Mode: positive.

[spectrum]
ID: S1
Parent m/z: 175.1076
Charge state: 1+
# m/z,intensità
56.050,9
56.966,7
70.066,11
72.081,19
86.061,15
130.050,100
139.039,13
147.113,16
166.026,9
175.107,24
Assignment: Composition C7H15N2O3+; not identified further. Likely class: Carboxylic acids and derivatives. Retention 0.9 min.
Assigned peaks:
56.050: C3H6N+
70.066: C4H8N+
72.081: C4H10N+
86.061: C4H8NO+
130.050: C5H8NO3+
147.113: C6H15N2O2+
175.107: C7H15N2O3+ precursor

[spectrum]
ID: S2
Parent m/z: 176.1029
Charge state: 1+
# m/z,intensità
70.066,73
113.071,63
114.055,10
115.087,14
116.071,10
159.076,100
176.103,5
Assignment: [M+H]+ of Citrulline (C6H13N3O3); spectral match. NC(=O)NCCCC(N)C(=O)O. Retention 0.9 min.
Assigned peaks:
70.066: C4H8N+
113.071: C5H9N2O+
114.055: C5H8NO2+
115.087: C5H11N2O+
116.071: C5H10NO2+ (piece *CCCC(N)C(=O)O)
159.076: C6H11N2O3+
176.103: C6H14N3O3+ precursor

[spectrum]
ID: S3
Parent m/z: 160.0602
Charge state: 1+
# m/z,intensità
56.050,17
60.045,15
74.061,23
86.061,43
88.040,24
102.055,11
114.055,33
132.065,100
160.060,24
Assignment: Composition C6H10NO4+; not identified further. May be an in-source fragment. Retention 0.9 min.
Assigned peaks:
56.050: C3H6N+
60.045: C2H6NO+
74.061: C3H8NO+
86.061: C4H8NO+
88.040: C3H6NO2+
102.055: C4H8NO2+
114.055: C5H8NO2+
132.065: C5H10NO3+
160.060: C6H10NO4+ precursor

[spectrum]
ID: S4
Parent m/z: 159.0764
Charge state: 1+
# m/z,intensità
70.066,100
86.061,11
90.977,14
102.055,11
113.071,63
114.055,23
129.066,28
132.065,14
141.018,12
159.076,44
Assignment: Composition C6H11N2O3+; not identified further. Retention 0.9 min.
Assigned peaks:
70.066: C4H8N+
86.061: C4H8NO+
102.055: C4H8NO2+
113.071: C5H9N2O+
114.055: C5H8NO2+
129.066: C5H9N2O2+
132.065: C5H10NO3+
159.076: C6H11N2O3+ precursor

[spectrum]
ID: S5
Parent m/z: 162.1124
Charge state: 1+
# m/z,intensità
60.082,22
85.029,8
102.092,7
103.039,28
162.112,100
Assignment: Composition C7H16NO3+; not identified further. Retention 0.9 min.
Assigned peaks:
60.082: C3H10N+
85.029: C4H5O2+
102.092: C5H12NO+
103.039: C4H7O3+
162.112: C7H16NO3+ precursor

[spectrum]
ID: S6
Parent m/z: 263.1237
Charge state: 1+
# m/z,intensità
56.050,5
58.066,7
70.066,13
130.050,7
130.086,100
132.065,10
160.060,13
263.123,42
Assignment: Likely formula C10H18N2O6 ([M+H]+, ion C10H19N2O6+). Likely class: Carboxylic acids and derivatives. Retention 1.0 min.
Assigned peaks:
56.050: C3H6N+
58.066: C3H8N+
70.066: C4H8N+
130.050: C5H8NO3+
130.086: C6H12NO2+
132.065: C5H10NO3+
160.060: C6H10NO4+
263.123: C10H19N2O6+ precursor
Chance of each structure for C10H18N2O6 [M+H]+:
21% 2-[2-[bis(carboxymethyl)amino]ethyl-ethylamino]acetic acid, CCN(CCN(CC(=O)O)CC(=O)O)CC(=O)O (in silico)
79% not listed

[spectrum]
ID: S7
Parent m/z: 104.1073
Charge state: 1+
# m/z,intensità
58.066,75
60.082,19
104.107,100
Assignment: Composition C5H14NO+; not identified further. Likely class: Organonitrogen compounds. Retention 0.9 min.
Assigned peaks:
58.066: C3H8N+
60.082: C3H10N+
104.107: C5H14NO+ precursor

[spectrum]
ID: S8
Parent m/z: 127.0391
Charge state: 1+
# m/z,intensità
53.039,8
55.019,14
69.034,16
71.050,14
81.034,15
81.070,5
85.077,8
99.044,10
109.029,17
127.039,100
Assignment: Composition C6H7O3+; not identified further. Retention 1.0 min.
Assigned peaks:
53.039: C4H5+
55.019: C3H3O+
69.034: C4H5O+
71.050: C4H7O+
81.034: C5H5O+
99.044: C5H7O2+
109.029: C6H5O2+
127.039: C6H7O3+ precursor

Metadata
Source: Homo sapiens
Study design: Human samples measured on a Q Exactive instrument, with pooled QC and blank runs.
Method: Q Exactive
Title: data grenoble-08-06-2020-blabla
